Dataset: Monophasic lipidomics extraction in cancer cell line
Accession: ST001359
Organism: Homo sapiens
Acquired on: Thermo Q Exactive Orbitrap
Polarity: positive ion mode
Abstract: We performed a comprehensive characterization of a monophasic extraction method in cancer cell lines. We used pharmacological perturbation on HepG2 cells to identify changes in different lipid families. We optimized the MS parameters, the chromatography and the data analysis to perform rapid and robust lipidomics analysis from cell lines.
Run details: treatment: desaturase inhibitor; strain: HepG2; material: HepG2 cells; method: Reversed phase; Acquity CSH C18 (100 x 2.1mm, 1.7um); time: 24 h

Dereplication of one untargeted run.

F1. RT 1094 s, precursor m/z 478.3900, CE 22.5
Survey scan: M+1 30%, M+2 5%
{88.1121, 100} C5H14N+
-> Ion formula C29H52NO4+; adduct and structure open. (p = 0.97)

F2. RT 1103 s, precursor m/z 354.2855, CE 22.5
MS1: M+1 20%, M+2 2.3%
{59.0494, 6} C3H7O+;{87.0440, 5} C4H7O2+;{103.0754, 100} C5H11O2+;{119.0703, 5} C5H11O3+;{163.1327, 3};{175.1333, 7} C9H19O3+;{237.9958, 2}
-> C17H40NO6+; most likely C17H36O6 as [M+NH4]+. No structure assigned. Likely class: Organooxygen compounds. (p = 0.93).
Chance of each structure for C17H36O6 [M+NH4]+: CCCCOCCOCCOCOCCOCCOCCCC, p=0.24 | something else, p=0.76

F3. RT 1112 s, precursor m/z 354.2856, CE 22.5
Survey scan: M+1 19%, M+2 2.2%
{59.0494, 9} C3H7O+;{87.0441, 5} C4H7O2+;{88.1120, 2};{103.0754, 100} C5H11O2+;{119.0702, 3};{163.1332, 5} C8H19O3+;{175.1326, 9} C9H19O3+;{237.9962, 8};{256.8899, 2}
-> C17H40NO6+; most likely C17H36O6 as [M+NH4]+. No structure assigned. Likely class: Organooxygen compounds. (p = 0.92).
Chance of each structure for C17H36O6 [M+NH4]+: CCCCOCCOCCOCOCCOCCOCCCC, p=0.24 | something else, p=0.76

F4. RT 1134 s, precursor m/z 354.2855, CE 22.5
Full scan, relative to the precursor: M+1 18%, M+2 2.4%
{59.0495, 7} C3H7O+;{87.0444, 4} C4H7O2+;{103.0754, 100} C5H11O2+;{119.0703, 5} C5H11O3+;{163.1328, 4} C8H19O3+;{175.1333, 7} C9H19O3+;{237.9955, 2};{274.9005, 5}
-> C17H40NO6+; most likely C17H36O6 as [M+NH4]+. No structure assigned. Likely class: Organooxygen compounds. (p = 0.93).
Chance of each structure for C17H36O6 [M+NH4]+: CCCCOCCOCCOCOCCOCCOCCCC, p=0.24 | something else, p=0.76

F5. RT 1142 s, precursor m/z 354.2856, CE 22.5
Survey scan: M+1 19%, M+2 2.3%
{59.0495, 7} C3H7O+;{87.0441, 4};{101.0961, 3};{103.0754, 100} C5H11O2+;{119.0703, 5} C5H11O3+;{175.1330, 5} C9H19O3+;{237.9967, 3};{274.9002, 4}
-> C17H40NO6+; most likely C17H36O6 as [M+NH4]+. No structure assigned. Likely class: Organooxygen compounds. (p = 0.93).
Chance of each structure for C17H36O6 [M+NH4]+: CCCCOCCOCCOCOCCOCCOCCCC, p=0.24 | something else, p=0.76

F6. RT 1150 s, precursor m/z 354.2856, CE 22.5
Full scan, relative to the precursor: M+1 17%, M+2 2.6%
{59.0495, 6} C3H7O+;{87.0444, 4};{103.0754, 100} C5H11O2+;{119.0707, 4};{163.1330, 3};{175.1331, 6} C9H19O3+;{256.8902, 3};{274.9010, 3}
-> C17H40NO6+; most likely C17H36O6 as [M+NH4]+. No structure assigned. (p = 0.93).
Chance of each structure for C17H36O6 [M+NH4]+: CCCCOCCOCCOCOCCOCCOCCCC, p=0.24 | something else, p=0.76

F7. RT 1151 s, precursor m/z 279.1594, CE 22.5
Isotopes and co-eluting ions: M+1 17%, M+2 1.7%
{57.0702, 4} C4H9+;{149.0234, 100} C8H5O3+;{205.0858, 3}
-> Ion formula C16H23O4+; adduct and structure open. Likely class: Benzene and substituted derivatives. (p = 1.00).
Chance of each structure for C16H22O4 [M+H]+: Dibutyl phthalate, CCCCOC(=O)c1ccccc1C(=O)OCCCC, p=0.44 | Diisobutyl phthalate, CC(C)COC(=O)c1ccccc1C(=O)OCC(C)C, p=0.07 | Butyl isobutyl phthalate, CCCCOC(=O)c1ccccc1C(=O)OCC(C)C, p=0.06 | Octyl hydrogen phthalate, CCCCCCCCOC(=O)c1ccccc1C(=O)O, p=0.04 | something else, p=0.39

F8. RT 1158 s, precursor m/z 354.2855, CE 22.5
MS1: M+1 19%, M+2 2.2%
{59.0495, 7} C3H7O+;{87.0439, 4};{103.0754, 100} C5H11O2+;{119.0704, 4};{163.1328, 5} C8H19O3+;{175.1336, 7} C9H19O3+;{256.8894, 5};{274.9001, 6}
-> C17H40NO6+; most likely C17H36O6 as [M+NH4]+. No structure assigned. (p = 0.93).
Chance of each structure for C17H36O6 [M+NH4]+: CCCCOCCOCCOCOCCOCCOCCCC, p=0.24 | something else, p=0.76

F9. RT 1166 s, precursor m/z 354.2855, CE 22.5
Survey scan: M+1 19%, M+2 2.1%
{59.0495, 7} C3H7O+;{87.0440, 5} C4H7O2+;{101.0961, 2};{103.0754, 100} C5H11O2+;{119.0700, 4} C5H11O3+;{163.1330, 5} C8H19O3+;{175.1331, 9} C9H19O3+;{256.8898, 3};{274.8997, 5}
-> C17H40NO6+; most likely C17H36O6 as [M+NH4]+. No structure assigned. Likely class: Organooxygen compounds. (p = 0.93).
Chance of each structure for C17H36O6 [M+NH4]+: CCCCOCCOCCOCOCCOCCOCCCC, p=0.24 | something else, p=0.76
